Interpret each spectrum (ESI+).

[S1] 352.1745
70.0650=7% 84.0806=19%
86.0962=9% 105.0698=8% [C8H9+]
107.0488=12% [C7H7O+] 133.0646=100% [C9H9O+]
149.0598=7% [C9H9O2+] 159.0804=6% [C11H11O+]
161.0595=20% [C10H9O2+] 162.0546=11% [C9H8NO2+]
175.0752=7% [C11H11O2+] 187.0751=9% [C12H11O2+]
222.1482=7% [C13H20NO2+] 223.1522=4%
237.0906=4% [C16H13O2+] 251.1062=11% [C17H15O2+]
263.1060=16% [C18H15O2+ loss of H11NO4] 269.1176=13% [C17H17O3+ loss of CH9NO3]
281.1162=14% [C18H17O3+ loss of H9NO3] 287.1269=5% [C17H19O4+ loss of CH7NO2]
Likely formula C18H22O6 ([M+NH4]+, ion C18H26NO6+). RT 3.6 min.

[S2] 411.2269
107.0490=17% [C7H7O+] 108.0807=5% [C7H10N+]
120.0805=7% [C8H10N+] 138.0912=25% [C8H12NO+]
162.0913=4% [C10H12NO+] 168.1015=6% [C9H14NO2+]
180.1016=100% [C10H14NO2+] 274.1429=16% [C16H20NO3+]
305.1859=9% [C17H25N2O3+] 411.2265=11% [C24H31N2O4+ precursor]
Likely formula C24H30N2O4 ([M+H]+, ion C24H31N2O4+). RT 4.3 min.

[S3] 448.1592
70.0651=6% 95.0490=5% [C6H7O+]
118.0409=5% 123.0436=5% [C7H7O2+]
132.0568=4% 146.0361=20% [C9H6O2+•]
147.0438=25% [C9H7O2+] 151.0382=5% [C8H7O3+]
163.0389=10% [C9H7O3+] 177.0545=7% [C10H9O3+]
178.0620=24% [C10H10O3+•] 179.0341=5% [C9H7O4+]
179.0697=6% [C10H11O3+] 207.0281=11% [C10H7O5+]
209.0440=17% [C10H9O5+] 353.0648=11% [C19H13O7+ loss of C3H13NO2]
385.0891=5% 403.1011=100% [C20H19O9+ loss of C2H7N]
Composition C22H26NO9+; not identified further. RT 4.7 min.

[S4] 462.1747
95.0490=4% [C6H7O+] 105.0697=5% [C8H9+]
123.0437=5% [C7H7O2+] 131.0487=6% [C9H7O+]
132.0566=8% 133.0286=6% [C8H5O2+]
133.0647=5% [C9H9O+] 149.0601=4% [C9H9O2+]
150.0583=5% 161.0597=12% [C10H9O2+]
165.0540=4% [C9H9O3+] 167.0698=8% [C9H11O3+]
177.0543=5% [C10H9O3+] 179.0336=8% [C9H7O4+]
180.0777=8% 192.0776=6%
193.0490=4% [C10H9O4+] 207.0287=14% [C10H7O5+]
209.0436=4% [C10H9O5+] 221.0443=10% [C11H9O5+]
263.0543=6% [C13H11O6+] 367.0794=6% [C20H15O7+ loss of C3H13NO2]
417.1169=100% [C21H21O9+ loss of C2H7N]
Best ion formula, uncertain: C23H28NO9+. RT 4.8 min.

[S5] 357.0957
67.0542=7% [C5H7+] 79.0542=7% [C6H7+]
81.0696=15% [C6H9+] 84.0805=6%
93.0698=9% [C7H9+] 95.0490=16% [C6H7O+]
95.0856=11% [C7H11+] 103.0541=8% [C8H7+]
105.0697=11% [C8H9+] 107.0491=8% [C7H7O+]
107.0854=7% [C8H11+] 109.1011=12%
119.0854=7% [C9H11+] 120.0565=8%
121.1008=7% 123.0440=12% [C7H7O2+]
131.0490=26% [C9H7O+] 132.0568=100% [C9H8O+•]
133.0281=9% [C8H5O2+] 133.0646=22% [C9H9O+]
141.0697=7% [C11H9+] 151.0388=8% [C8H7O3+]
161.0230=9% [C9H5O3+] 179.0335=12% [C9H7O4+]
207.0284=38% [C10H7O5+] 209.0440=11% [C10H9O5+]
327.0852=8% [C18H15O6+ loss of CH2O] 357.0955=42% [C19H17O7+ precursor]
Likely formula C19H16O7 ([M+H]+, ion C19H17O7+). Likely class: Coumarinolignans. RT 4.9 min.
Chance of each structure for C19H16O7 [M+H]+: 0.07 COc1cc2ccc(=O)oc2c2c1OC(c1ccc(O)cc1)C(CO)O2 (in silico); 0.06 COc1cc2ccc(=O)oc2c2c1OC(CO)C(c1ccc(O)cc1)O2 (in silico); 0.04 COc1c2c(cc3ccc(=O)oc13)OC(c1ccc(O)cc1)C(CO)O2 (in silico); 0.83 none of these

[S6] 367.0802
69.0697=3% 79.0540=5% [C6H7+]
81.0697=5% 95.0489=10% [C6H7O+]
95.0853=4% 103.0542=9% [C8H7+]
104.0619=10% [C8H8+•] 105.0699=20% [C8H9+]
107.0489=3% [C7H7O+] 115.0542=15% [C9H7+]
119.0853=3% 123.0441=7% [C7H7O2+]
130.0409=3% 131.0490=49% [C9H7O+]
132.0568=51% [C9H8O+•] 133.0281=6% [C8H5O2+]
133.0648=9% [C9H9O+] 143.0490=3% [C10H7O+]
146.0360=4% 160.0516=17% [C10H8O2+•]
161.0230=6% [C9H5O3+] 161.0595=58% [C10H9O2+]
163.0385=4% [C9H7O3+] 175.0750=13%
207.0288=10% [C10H7O5+] 236.0456=3%
331.1895=3% 367.0802=100% [C20H15O7+ precursor]
Best ion formula, uncertain: C20H15O7+. Possibly formed in the source. RT 4.9 min.

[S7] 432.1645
55.0544=9% [C4H7+] 58.0654=6% [C3H8N+]
79.0541=6% [C6H7+] 81.0698=10% [C6H9+]
86.0600=6% [C4H8NO+] 87.0440=13% [C4H7O2+]
93.0699=6% [C7H9+] 95.0489=8% [C6H7O+]
97.1011=7% [C7H13+] 102.0461=6%
103.0543=6% [C8H7+] 105.0699=10% [C8H9+]
107.0852=7% [C8H11+] 118.0861=78% [C5H12NO2+]
130.0410=13% [C9H6O+•] 131.0490=37% [C9H7O+]
145.0647=6% [C10H9O+] 146.0809=13% [C6H12NO3+]
147.0440=13% [C9H7O2+] 150.0681=6%
161.0601=6% [C10H9O2+] 162.0674=44% [C10H10O2+•]
207.0285=15% [C10H7O5+] 209.0446=7% [C10H9O5+]
337.0711=31% [C19H13O6+ loss of C3H13NO2] 369.0956=10% [C20H17O7+ loss of C2H9NO]
387.1060=100% [C20H19O8+ loss of C2H7N] 414.2261=16%
Best ion formula, uncertain: C22H26NO8+. RT 5.0 min.

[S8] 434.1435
67.0542=13% [C5H7+] 79.0541=9% [C6H7+]
81.0698=16% [C6H9+] 91.0541=15% [C7H7+]
95.0492=9% [C6H7O+] 105.0697=28% [C8H9+]
107.0852=10% [C8H11+] 115.0540=9% [C9H7+]
118.0859=11% 123.0438=10% [C7H7O2+]
124.0392=31% 131.0490=54% [C9H7O+]
132.0569=80% [C9H8O+•] 133.0287=11% [C8H5O2+]
133.0645=18% [C9H9O+] 149.0591=9% [C9H9O2+]
160.0515=19% [C10H8O2+•] 161.0594=71% [C10H9O2+]
162.0672=12% [C10H10O2+•] 177.0541=14% [C10H9O3+]
180.0775=15% [C10H12O3+•] 191.0701=13% [C11H11O3+]
192.0776=44% [C11H12O3+•] 207.0280=19% [C10H7O5+]
367.0795=73% [C20H15O7+ loss of CH9NO2] 388.1111=11%
399.1061=26% [C21H19O8+ loss of H2O + NH3] 417.1160=100% [C21H21O9+ loss of NH3]
Composition C21H24NO9+; not identified further. RT 5.0 min.

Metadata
Sample origin: Mus musculus
Mass spectrometer: Q Exactive
Run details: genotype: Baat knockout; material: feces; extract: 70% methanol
Data set: BAAT knockout mouse metabolome
Keywords: Mouse, bile acid, BAAT
Accession: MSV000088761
